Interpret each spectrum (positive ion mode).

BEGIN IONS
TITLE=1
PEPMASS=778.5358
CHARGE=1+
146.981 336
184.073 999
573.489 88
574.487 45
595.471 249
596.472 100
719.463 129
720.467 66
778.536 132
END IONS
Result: [M+H]+ of PC 36:6, C44H76NO8P. Confidence 0.98. RT 7.2 min.
Peak formulas, by exact mass: m/z 778.536 C44H77NO8P+ precursor | m/z 719.463 C41H68O8P+ (loss of C3H9N) | m/z 573.489 C37H65O4+ | m/z 184.073 C5H15NO4P+

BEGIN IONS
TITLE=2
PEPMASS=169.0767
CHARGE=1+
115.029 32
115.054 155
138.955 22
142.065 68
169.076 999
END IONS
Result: Likely formula C11H8N2 ([M+H]+, ion C11H9N2+). Confidence 0.97. RT 3.2 min.
Peak formulas, by exact mass: m/z 169.076 C11H9N2+ precursor | m/z 142.065 C10H8N+ (loss of HCN) | m/z 115.054 C9H7+ (loss of C2H2N2)

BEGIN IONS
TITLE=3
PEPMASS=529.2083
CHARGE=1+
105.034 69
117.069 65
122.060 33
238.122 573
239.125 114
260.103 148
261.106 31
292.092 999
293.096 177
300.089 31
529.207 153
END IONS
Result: C32H30N2O4, [M+Na]+: Asperphenamate or an isomer (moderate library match). O=C(NC(COC(=O)C(Cc1ccccc1)NC(=O)c1ccccc1)Cc1ccccc1)c1ccccc1. RT 6.0 min.
Peak formulas, by exact mass: m/z 529.207 C32H30N2NaO4+ precursor | m/z 292.092 C16H15NNaO3+ | m/z 260.103 C16H15NNaO+ | m/z 122.060 C7H8NO+ | m/z 117.069 C9H9+ | m/z 105.034 C7H5O+

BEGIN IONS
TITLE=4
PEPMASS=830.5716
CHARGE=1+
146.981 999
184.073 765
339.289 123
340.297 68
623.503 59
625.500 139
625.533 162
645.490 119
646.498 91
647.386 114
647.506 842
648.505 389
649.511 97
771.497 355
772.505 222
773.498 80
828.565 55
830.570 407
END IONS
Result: [M+Na]+ of PC 38:5, C46H82NO8P. Confidence 0.90. RT 7.6 min.
Peak formulas, by exact mass: m/z 830.570 C46H82NNaO8P+ precursor | m/z 771.497 C43H73NaO8P+ (loss of C3H9N) | m/z 146.981 C2H5NaO4P+

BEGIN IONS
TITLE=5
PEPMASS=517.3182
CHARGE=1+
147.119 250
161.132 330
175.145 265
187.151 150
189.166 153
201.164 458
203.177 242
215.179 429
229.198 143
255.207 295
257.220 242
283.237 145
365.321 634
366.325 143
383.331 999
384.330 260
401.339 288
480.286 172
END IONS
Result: Likely formula C27H48O7S ([M+H]+, ion C27H49O7S+). Class: Steroids and steroid derivatives. Confidence 0.90. RT 5.5 min.
Peak formulas, by exact mass: m/z 383.331 C24H47OS+ (loss of C3H2O6) | m/z 365.321 C24H45S+ (loss of C3H4O7) | m/z 229.198 C14H29S+ | m/z 215.179 C16H23+ | m/z 201.164 C15H21+ | m/z 189.166 C11H25S+ | m/z 187.151 C11H23S+ | m/z 161.132 C12H17+ | m/z 147.119 C8H19S+

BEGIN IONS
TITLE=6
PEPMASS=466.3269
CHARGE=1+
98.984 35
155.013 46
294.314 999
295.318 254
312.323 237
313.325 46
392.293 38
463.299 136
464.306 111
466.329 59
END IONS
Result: Likely formula C23H48NO6P ([M+H]+, ion C23H49NO6P+). Confidence 0.97. RT 6.6 min.
Possible structures for C23H48NO6P [M+H]+ (probability): 0.09 CCCCCCCCC=CCCCCCCCCNCCOP(=O)(O)OCC(O)CO (in silico) | 0.91 none of these
Peak formulas, by exact mass: m/z 466.329 C23H49NO6P+ precursor | m/z 312.323 C20H42NO+ (loss of C3H7O5P) | m/z 294.314 C20H40N+ (loss of C3H9O6P)

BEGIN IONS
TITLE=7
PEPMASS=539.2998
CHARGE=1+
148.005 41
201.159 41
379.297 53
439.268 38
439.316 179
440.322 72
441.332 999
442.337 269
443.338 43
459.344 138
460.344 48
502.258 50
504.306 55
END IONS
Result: Likely formula C27H48O7S ([M+Na]+, ion C27H48NaO7S+). Confidence 0.96. RT 5.3 min.
Possible structures for C27H48O7S [M+Na]+ (probability): 0.07 CC(CO)CCCC(C)C1CCC2C3C(O)CC4C(O)C(OS(=O)(=O)O)CCC4(C)C3CCC12C | 0.07 CC(C)C(CCC(C)C1CC(O)C2C3CC(O)C4CC(O)CCC4(C)C3CCC12C)OS(=O)(=O)O | 0.86 none of these
Peak formulas, by exact mass: m/z 459.344 C27H48NaO4+ (loss of SO3) | m/z 441.332 C27H46NaO3+ (loss of H2O4S)

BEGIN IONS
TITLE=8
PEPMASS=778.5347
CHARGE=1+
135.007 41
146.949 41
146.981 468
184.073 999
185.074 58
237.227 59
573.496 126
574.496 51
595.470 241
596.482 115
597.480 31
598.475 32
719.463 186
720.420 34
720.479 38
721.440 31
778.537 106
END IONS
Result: [M+H]+ of PC 36:6, C44H76NO8P. Confidence 0.94. RT 6.7 min.
Peak formulas, by exact mass: m/z 778.537 C44H77NO8P+ precursor | m/z 719.463 C41H68O8P+ (loss of C3H9N) | m/z 184.073 C5H15NO4P+ | m/z 146.949 C3O5P+

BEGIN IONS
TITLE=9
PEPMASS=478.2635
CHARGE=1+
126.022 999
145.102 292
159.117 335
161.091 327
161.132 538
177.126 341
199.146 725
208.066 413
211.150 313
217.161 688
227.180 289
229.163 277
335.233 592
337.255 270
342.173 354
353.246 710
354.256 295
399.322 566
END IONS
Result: Tentative composition C26H40NO5S+. Confidence 0.54. RT 4.8 min.
Peak formulas, by exact mass: m/z 353.246 C24H33O2+ (loss of C2H7NO3S) | m/z 335.233 C24H31O+ (loss of C2H9NO4S) | m/z 229.163 C13H25OS+ | m/z 211.150 C13H23S+ | m/z 199.146 C15H19+ | m/z 177.126 C12H17O+ | m/z 161.132 C12H17+ | m/z 159.117 C12H15+ | m/z 145.102 C11H13+ | m/z 126.022 C2H8NO3S+

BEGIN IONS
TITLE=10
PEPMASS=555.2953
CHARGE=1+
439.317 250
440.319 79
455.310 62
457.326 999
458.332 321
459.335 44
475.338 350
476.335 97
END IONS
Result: Likely formula C27H48O8S ([M+Na]+, ion C27H48NaO8S+). Class: Steroids and steroid derivatives. Confidence 0.96. RT 5.0 min.
Possible structures for C27H48O8S [M+Na]+ (probability): 0.07 CC(CO)C(CCC(C)C1CCC2C3C(O)CC4CC(O)CCC4(C)C3CC(O)C12C)OS(=O)(=O)O (in silico) | 0.03 CC(CCCC(CO)CO)C1CCC2C3C(O)CC4CC(OS(=O)(=O)O)CCC4(C)C3CC(O)C12C | 0.90 none of these
Peak formulas, by exact mass: m/z 475.338 C27H48NaO5+ (loss of SO3) | m/z 457.326 C27H46NaO4+ (loss of H2O4S) | m/z 439.317 C24H48NaO3S+ (loss of C3O5)

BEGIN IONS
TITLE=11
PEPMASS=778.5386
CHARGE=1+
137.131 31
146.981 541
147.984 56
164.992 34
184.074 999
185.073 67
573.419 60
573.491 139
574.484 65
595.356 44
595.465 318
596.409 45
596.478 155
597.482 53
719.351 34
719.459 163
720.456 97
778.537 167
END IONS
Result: [M+H]+ of PC 36:6, C44H76NO8P. Confidence 0.96. RT 6.7 min.
Peak formulas, by exact mass: m/z 778.537 C44H77NO8P+ precursor | m/z 720.456 C40H67NO8P+ (loss of C4H10) | m/z 719.459 C41H68O8P+ (loss of C3H9N) | m/z 574.484 C36H64NO4+ | m/z 573.491 C37H65O4+

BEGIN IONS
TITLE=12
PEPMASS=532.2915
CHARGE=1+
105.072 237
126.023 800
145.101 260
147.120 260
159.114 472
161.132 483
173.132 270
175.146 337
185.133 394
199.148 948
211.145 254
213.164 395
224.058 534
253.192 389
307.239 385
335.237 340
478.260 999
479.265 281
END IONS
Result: Likely formula C26H45NO8S ([M+H]+, ion C26H46NO8S+). Class: Steroids and steroid derivatives. Confidence 0.97. RT 3.6 min.
Possible structures for C26H45NO8S [M+H]+ (probability): 0.12 CC(CC(O)C(=O)NCCS(=O)(=O)O)C1CC(O)C2C3C(O)CC4CC(O)CCC4(C)C3CCC12C | 0.04 CC(CC(O)C(=O)NCCS(=O)(=O)O)C1CCC2C3C(O)C(O)C4CC(O)CCC4(C)C3CCC12C (in silico) | 0.84 none of these
Peak formulas, by exact mass: m/z 478.260 C26H40NO5S+ (loss of 3 H2O) | m/z 307.239 C23H31+ | m/z 224.058 C7H14NO5S+ | m/z 213.164 C16H21+ | m/z 199.148 C15H19+ | m/z 185.133 C14H17+ | m/z 175.146 C13H19+ | m/z 173.132 C13H17+ | m/z 161.132 C12H17+ | m/z 147.120 C8H19S+ | m/z 145.101 C11H13+ | m/z 126.023 C2H8NO3S+ | m/z 105.072 C5H13S+

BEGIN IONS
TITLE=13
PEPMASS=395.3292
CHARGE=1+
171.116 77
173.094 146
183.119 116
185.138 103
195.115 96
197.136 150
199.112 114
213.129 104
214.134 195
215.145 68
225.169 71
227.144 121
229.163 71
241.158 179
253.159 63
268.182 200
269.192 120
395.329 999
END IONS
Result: Ion formula C28H43O+; adduct and structure open. Class: Steroids and steroid derivatives. Confidence 0.99. RT 9.1 min.
Peak formulas, by exact mass: m/z 395.329 C28H43O+ precursor | m/z 269.192 C19H25O+ (loss of C9H18) | m/z 253.159 C18H21O+ (loss of C10H22) | m/z 241.158 C17H21O+ (loss of C11H22) | m/z 227.144 C16H19O+ (loss of C12H24) | m/z 215.145 C15H19O+ (loss of C13H24) | m/z 213.129 C15H17O+ (loss of C13H26) | m/z 199.112 C14H15O+ (loss of C14H28) | m/z 195.115 C15H15+ | m/z 173.094 C12H13O+ | m/z 171.116 C13H15+

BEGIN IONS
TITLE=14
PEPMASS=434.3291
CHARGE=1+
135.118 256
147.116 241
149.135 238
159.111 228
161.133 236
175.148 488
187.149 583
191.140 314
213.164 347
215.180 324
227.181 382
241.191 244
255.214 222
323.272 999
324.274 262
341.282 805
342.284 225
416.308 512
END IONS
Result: [M+H]+ of C26H43NO4. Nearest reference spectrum Glycolithocholic acid, CC(CCC(=O)NCC(=O)O)C1CCC2C3CCC4CC(O)CCC4(C)C3CCC12C; the fit is partial, so an isomer is as likely. RT 5.7 min.
Peak formulas, by exact mass: m/z 341.282 C24H37O+ (loss of C2H7NO3) | m/z 323.272 C24H35+ (loss of C2H9NO4) | m/z 227.181 C17H23+ | m/z 215.180 C16H23+ | m/z 213.164 C16H21+ | m/z 187.149 C14H19+ | m/z 175.148 C13H19+ | m/z 161.133 C12H17+ | m/z 147.116 C11H15+ | m/z 135.118 C10H15+

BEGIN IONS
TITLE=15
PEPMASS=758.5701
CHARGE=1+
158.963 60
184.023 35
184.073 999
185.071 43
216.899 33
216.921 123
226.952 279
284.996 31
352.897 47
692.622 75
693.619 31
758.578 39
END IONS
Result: PC 34:2, C42H80NO8P, [M+H]+; phosphatidylcholine by its class-specific fragments. RT 11.0 min.
Peak formulas, by exact mass: m/z 184.073 C5H15NO4P+

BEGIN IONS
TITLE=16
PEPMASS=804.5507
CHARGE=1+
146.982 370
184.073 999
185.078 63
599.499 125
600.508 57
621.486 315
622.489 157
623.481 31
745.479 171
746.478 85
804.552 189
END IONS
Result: Ion formula C44H80NNaO8P+; adduct and structure open. Confidence 0.98. RT 7.3 min.
Peak formulas, by exact mass: m/z 804.552 C44H80NNaO8P+ precursor | m/z 746.478 C40H70NNaO8P+ (loss of C4H10) | m/z 745.479 C41H71NaO8P+ (loss of C3H9N) | m/z 146.982 C2H5NaO4P+

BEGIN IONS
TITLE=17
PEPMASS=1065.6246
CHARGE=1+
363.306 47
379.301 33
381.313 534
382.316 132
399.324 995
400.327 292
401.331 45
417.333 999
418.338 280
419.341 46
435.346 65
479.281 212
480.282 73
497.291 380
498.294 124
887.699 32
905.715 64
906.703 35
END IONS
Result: Ion formula C54H97O16S2+; adduct and structure open. Confidence 1.00. RT 5.0 min.
Possible structures for C27H48O8S [2M+H]+ (probability): 0.24 5b-Cyprinol sulfate, CC(CCCC(CO)COS(=O)(=O)O)C1CCC2C3C(O)CC4CC(O)CCC4(C)C3CC(O)C12C | 0.07 CC(CCCC(CO)COS(=O)(=O)O)C1CCC2C3C(O)CC4CC(O)CCC4(C)C3C(O)CC12C | 0.03 CC(CCCC(C)(O)COS(=O)(=O)O)C1CCC2C3C(O)CC4CC(O)CCC4(C)C3CC(O)C12C | 0.66 none of these
Peak formulas, by exact mass: m/z 417.333 C27H45O3+ | m/z 399.324 C27H43O2+ | m/z 381.313 C27H41O+

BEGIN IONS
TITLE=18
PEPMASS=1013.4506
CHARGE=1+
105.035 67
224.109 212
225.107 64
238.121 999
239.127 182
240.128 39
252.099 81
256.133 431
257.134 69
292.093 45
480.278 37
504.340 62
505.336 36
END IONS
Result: Ion formula C64H61N4O8+; adduct and structure open. Confidence 0.95. RT 6.0 min.
Possible structures for C32H30N2O4 [2M+H]+ (probability): 0.30 Asperphenamate, O=C(NC(COC(=O)C(Cc1ccccc1)NC(=O)c1ccccc1)Cc1ccccc1)c1ccccc1 | 0.06 Aurantiamide benzoate, O=C(NC(Cc1ccccc1)C(=O)NC(COC(=O)c1ccccc1)Cc1ccccc1)c1ccccc1 | 0.64 none of these
Peak formulas, by exact mass: m/z 292.093 C13H14N3O5+ | m/z 256.133 C16H18NO2+ | m/z 225.107 C7H17N2O6+ | m/z 224.109 C15H14NO+ | m/z 105.035 C7H5O+

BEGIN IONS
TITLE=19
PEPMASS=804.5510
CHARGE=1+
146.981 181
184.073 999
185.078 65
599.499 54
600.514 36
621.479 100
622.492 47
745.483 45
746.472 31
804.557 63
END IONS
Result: [M+H]+ of PC 38:7, C46H78NO8P. Confidence 0.93. RT 7.1 min.
Peak formulas, by exact mass: m/z 804.557 C46H79NO8P+ precursor | m/z 745.483 C43H70O8P+ (loss of C3H9N) | m/z 184.073 C5H15NO4P+

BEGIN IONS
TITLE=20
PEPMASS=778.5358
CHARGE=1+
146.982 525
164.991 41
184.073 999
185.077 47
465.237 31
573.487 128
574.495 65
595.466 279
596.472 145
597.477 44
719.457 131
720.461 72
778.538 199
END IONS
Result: [M+H]+ of PC 36:6, C44H76NO8P. Confidence 0.97. RT 7.0 min.
Peak formulas, by exact mass: m/z 778.538 C44H77NO8P+ precursor | m/z 720.461 C40H67NO8P+ (loss of C4H10) | m/z 719.457 C41H68O8P+ (loss of C3H9N) | m/z 573.487 C37H65O4+ | m/z 184.073 C5H15NO4P+

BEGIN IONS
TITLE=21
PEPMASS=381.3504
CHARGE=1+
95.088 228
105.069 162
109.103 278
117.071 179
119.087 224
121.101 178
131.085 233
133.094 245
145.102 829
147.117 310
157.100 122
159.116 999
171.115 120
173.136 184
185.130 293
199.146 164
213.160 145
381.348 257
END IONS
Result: Ion formula C28H45+; adduct and structure open. Class: Steroids and steroid derivatives. Confidence 0.97. RT 6.8 min.
Peak formulas, by exact mass: m/z 381.348 C28H45+ precursor | m/z 199.146 C15H19+ (loss of C13H26) | m/z 159.116 C12H15+ | m/z 157.100 C12H13+ | m/z 147.117 C11H15+ | m/z 145.102 C11H13+ | m/z 131.085 C10H11+ | m/z 121.101 C9H13+ | m/z 119.087 C9H11+ | m/z 117.071 C9H9+ | m/z 105.069 C8H9+

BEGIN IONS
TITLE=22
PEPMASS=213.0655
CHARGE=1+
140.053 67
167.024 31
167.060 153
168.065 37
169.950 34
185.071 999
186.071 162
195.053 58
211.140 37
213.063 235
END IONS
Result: Likely formula C12H8N2O2 ([M+H]+, ion C12H9N2O2+). Confidence 0.99. RT 2.5 min.
Possible structures for C12H8N2O2 [M+H]+ (probability): 0.24 9H-pyrido[3,4-b]indole-3-carboxylic acid, O=C(O)c1cc2c(cn1)[nH]c1ccccc12 | 0.05 1,6-Phenazinediol, O=c1cccc2[nH]c3c(O)cccc3nc1-2 | 0.71 none of these
Peak formulas, by exact mass: m/z 195.053 C12H7N2O+ (loss of H2O) | m/z 185.071 C11H9N2O+ (loss of CO) | m/z 167.060 C11H7N2+ (loss of CH2O2)

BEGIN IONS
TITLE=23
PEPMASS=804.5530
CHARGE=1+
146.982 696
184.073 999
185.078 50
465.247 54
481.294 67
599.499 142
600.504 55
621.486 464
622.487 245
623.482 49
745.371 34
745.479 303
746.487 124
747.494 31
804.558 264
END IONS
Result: Ion formula C44H80NNaO8P+; adduct and structure open. Class: Glycerophospholipids. Confidence 0.98. RT 7.2 min.
Peak formulas, by exact mass: m/z 804.558 C44H80NNaO8P+ precursor | m/z 745.479 C41H71NaO8P+ (loss of C3H9N) | m/z 146.982 C2H5NaO4P+

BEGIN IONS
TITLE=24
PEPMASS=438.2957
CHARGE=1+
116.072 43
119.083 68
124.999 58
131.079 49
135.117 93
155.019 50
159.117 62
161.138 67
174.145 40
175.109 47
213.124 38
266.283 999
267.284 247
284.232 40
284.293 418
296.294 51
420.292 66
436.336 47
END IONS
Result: Likely formula C21H44NO6P ([M+H]+, ion C21H45NO6P+). Confidence 0.90. RT 6.1 min.
Peak formulas, by exact mass: m/z 296.294 C19H38NO+ (loss of C2H7O5P) | m/z 284.293 C18H38NO+ (loss of C3H7O5P) | m/z 266.283 C18H36N+ (loss of C3H9O6P) | m/z 159.117 C12H15+ | m/z 135.117 C10H15+ | m/z 124.999 C2H6O4P+ | m/z 116.072 C5H10NO2+

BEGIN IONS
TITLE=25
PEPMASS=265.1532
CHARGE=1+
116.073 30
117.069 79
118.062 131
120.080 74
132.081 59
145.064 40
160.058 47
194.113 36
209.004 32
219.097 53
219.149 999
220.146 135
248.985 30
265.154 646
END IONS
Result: Tentative composition C14H21N2O3+. Confidence 0.59. RT 2.3 min.
Peak formulas, by exact mass: m/z 265.154 C14H21N2O3+ precursor | m/z 219.149 C13H19N2O+ (loss of CH2O2) | m/z 132.081 C9H10N+ (loss of C5H11NO3) | m/z 120.080 C8H10N+ (loss of C6H11NO3) | m/z 117.069 C9H9+ (loss of C5H12N2O3)

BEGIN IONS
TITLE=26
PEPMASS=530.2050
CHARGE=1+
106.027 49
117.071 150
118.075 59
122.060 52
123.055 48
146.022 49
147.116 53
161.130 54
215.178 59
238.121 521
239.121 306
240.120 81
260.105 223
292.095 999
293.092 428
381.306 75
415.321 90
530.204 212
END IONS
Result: Likely formula C31H29N3O4 ([M+Na]+, ion C31H29N3NaO4+). This ion alone may not settle the call. Confidence 0.90. RT 5.3 min.
Peak formulas, by exact mass: m/z 530.204 C31H29N3NaO4+ precursor | m/z 123.055 C6H7N2O+ | m/z 122.060 C7H8NO+ | m/z 117.071 C9H9+

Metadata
Source given for the study: animalia
MS platform: maXis
Preparation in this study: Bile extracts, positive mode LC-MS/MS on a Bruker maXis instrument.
Method: positive mode LC-MS/MS, maXis
Material: bile
Dataset: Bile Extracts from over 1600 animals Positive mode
Tags: Bile Acids, Animals, Bile Salts
